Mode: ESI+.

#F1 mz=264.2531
{57.0704, 262} = C4H9+;
{67.0547, 38};
{69.0703, 22};
{71.0859, 303} = C5H11+ loss of C9H23NO3;
{81.0701, 63} = C6H9+ loss of C8H25NO3;
{83.0858, 21};
{85.1014, 294} = C6H13+ loss of C8H21NO3;
{89.0598, 759};
{93.0700, 33};
{95.0857, 71} = C7H11+ loss of C7H23NO3;
{99.1169, 23};
{107.0704, 999} = C4H11O3+ loss of C10H23N;
{109.1013, 47} = C8H13+ loss of C6H21NO3;
{121.1012, 38};
{123.1167, 22};
{133.1011, 21};
{195.1014, 25};
{247.2269, 185} = C14H31O3+ loss of NH3
What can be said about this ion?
Likely formula C14H30O3 ([M+NH4]+, ion C14H34NO3+). It comes off at 313 s.
Structure candidates for C14H30O3 [M+NH4]+, most likely first: 2-(2-decoxyethoxy)ethanol, CCCCCCCCCCOCCOCCO, p=0.24; 2-[2-(8-methylnonoxy)ethoxy]ethanol, CC(C)CCCCCCCOCCOCCO, p=0.08; 2-[2-(7-methylnonoxy)ethoxy]ethanol, CCC(C)CCCCCCOCCOCCO, p=0.04; none of these, p=0.64

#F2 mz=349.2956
{57.0705, 75} = C4H9+;
{69.0704, 20};
{71.0859, 67} = C5H11+;
{81.0701, 30};
{83.0856, 19};
{85.1014, 44} = C6H13+;
{89.0599, 999};
{95.0856, 37};
{107.0704, 97} = C4H11O3+;
{107.0854, 20};
{109.1013, 26};
{119.0856, 16};
{121.1015, 22};
{133.0860, 459};
{151.0967, 87} = C6H15O4+ loss of C13H26O;
{177.1123, 71};
{195.1228, 513} = C8H19O5+ loss of C11H22;
{331.2633, 17}
Which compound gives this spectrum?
Likely formula C19H40O5 ([M+H]+, ion C19H41O5+). Class: Organooxygen compounds. It comes off at 320 s.
Structure candidates for C19H40O5 [M+H]+, most likely first: 2-[2-[2-(2-undecoxyethoxy)ethoxy]ethoxy]ethanol, CCCCCCCCCCCOCCOCCOCCOCCO, p=0.30; 2-[2-[2-[2-(3-methyldecoxy)ethoxy]ethoxy]ethoxy]ethanol, CCCCCCCC(C)CCOCCOCCOCCOCCO, p=0.06; 2-[2-[2-[2-(2-methyldecoxy)ethoxy]ethoxy]ethoxy]ethanol, CCCCCCCCC(C)COCCOCCOCCOCCO, p=0.05; 2-[2-[2-[2-(9-methyldecoxy)ethoxy]ethoxy]ethoxy]ethanol, CC(C)CCCCCCCCOCCOCCOCCOCCO, p=0.04; 2-[2-[2-[2-(4-methyldecoxy)ethoxy]ethoxy]ethoxy]ethanol, CCCCCCC(C)CCCOCCOCCOCCOCCO, p=0.03; none of these, p=0.52

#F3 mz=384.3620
{57.0704, 23} = C4H9+;
{67.0547, 19} = C5H7+;
{69.0703, 25} = C5H9+;
{71.0859, 20} = C5H11+;
{81.0701, 49} = C6H9+;
{83.0858, 24} = C6H11+;
{93.0700, 19} = C7H9+;
{95.0856, 62} = C7H11+;
{96.0808, 137} = C6H10N+;
{107.0855, 23} = C8H11+;
{108.0808, 163} = C7H10N+;
{109.1013, 40} = C8H13+;
{121.1012, 25};
{122.0965, 19} = C8H12N+;
{123.1168, 21} = C9H15+;
{135.1168, 18} = C10H15+;
{349.2738, 23};
{384.3630, 999} = precursor
Which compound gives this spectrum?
Precursor ion composition C27H46N+; no structure assigned. It comes off at 320 s.

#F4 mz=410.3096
{57.0704, 398} = C4H9+;
{59.0497, 244} = C3H7O+;
{71.0859, 372} = C5H11+;
{81.0702, 114} = C6H9+;
{83.0858, 105} = C6H11+;
{85.1014, 339} = C6H13+;
{87.0442, 214} = C4H7O2+;
{89.0598, 538} = C4H9O2+;
{95.0856, 124} = C7H11+;
{103.0391, 999} = C4H7O3+;
{103.0755, 737} = C5H11O2+;
{121.0861, 152};
{131.0705, 101} = C6H11O3+;
{133.0860, 235};
{135.1168, 109} = C10H15+;
{163.1120, 111} = C11H15O+;
{207.1228, 132} = C9H19O5+;
{227.1280, 137}
Best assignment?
Likely formula C20H40O7 ([M+NH4]+, ion C20H44NO7+). It comes off at 313 s.
Structure candidates for C20H40O7 [M+NH4]+, most likely first: 2-[2-[2-[2-(2-decoxyethoxy)ethoxy]ethoxy]ethoxy]acetic acid, CCCCCCCCCCOCCOCCOCCOCCOCC(=O)O, p=0.27; none of these, p=0.73

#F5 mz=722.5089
{57.0704, 55} = C4H9+;
{71.0859, 93} = C5H11+;
{85.1013, 55} = C6H13+;
{86.0966, 109} = C5H12N+;
{87.0442, 62} = C4H7O2+;
{89.0598, 267};
{107.0857, 31};
{121.0647, 40};
{125.0000, 37};
{125.0961, 35};
{133.0860, 174};
{149.0963, 32};
{177.1124, 40};
{184.0735, 999} = C5H15NO4P+;
{185.0771, 61};
{242.2842, 32};
{247.2059, 43} = C17H27O+;
{291.2312, 66} = C19H31O2+
Annotation?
Level 4: C41H73NO7P+. It comes off at 322 s.

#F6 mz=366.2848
{57.0705, 404} = C4H9+;
{59.0497, 316} = C3H7O+;
{69.0704, 174} = C5H9+;
{71.0859, 457} = C5H11+;
{81.0702, 324} = C6H9+;
{85.1014, 372} = C6H13+;
{87.0442, 445} = C4H7O2+;
{88.0758, 185};
{89.0598, 578} = C4H9O2+;
{95.0856, 344} = C7H11+;
{103.0391, 999} = C4H7O3+;
{103.0756, 238} = C5H11O2+;
{106.0864, 355};
{109.1015, 259} = C8H13+;
{121.1014, 190};
{147.1017, 264} = C7H15O3+;
{163.0969, 427} = C7H15O4+;
{296.3306, 163}
Which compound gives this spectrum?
Ion formula C18H40NO6+; adduct and structure open. It comes off at 315 s.

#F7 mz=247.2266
{57.0704, 580} = C4H9+ loss of C10H22O3;
{58.0738, 10};
{63.0444, 17};
{71.0859, 531} = C5H11+ loss of C9H20O3;
{85.1014, 457} = C6H13+ loss of C8H18O3;
{89.0599, 999};
{90.0633, 10};
{99.1171, 18};
{107.0704, 637} = C4H11O3+ loss of C10H20;
{124.0871, 31};
{247.2274, 10} = precursor
What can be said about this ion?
Ion formula C14H31O3+; adduct and structure open. It comes off at 313 s.

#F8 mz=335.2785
{57.0704, 227} = C4H9+;
{71.0859, 246} = C5H11+;
{73.0651, 42} = C4H9O+;
{83.0857, 30};
{85.1014, 252} = C6H13+;
{87.0442, 12};
{89.0599, 999};
{90.0631, 15};
{99.1169, 23};
{107.0704, 50} = C4H11O3+;
{133.0860, 302};
{141.1640, 12};
{151.0966, 40};
{177.1123, 50};
{195.1228, 145} = C8H19O5+ loss of C10H20;
{229.2165, 16};
{335.2791, 46} = precursor
Best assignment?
Ion formula C18H39O5+; adduct and structure open. Class: Organooxygen compounds. It comes off at 312 s.

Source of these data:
Organism or sample type: Homo sapiens
MS platform: Q Exactive
Run details: clinical group: healthy; method: C18 positive ESI, Q Exactive; material: arm skin; extract: ethanol-water (9:1)
Title: Amerindians UrbanizationGradient
Tags: feces, urine, skin, urban
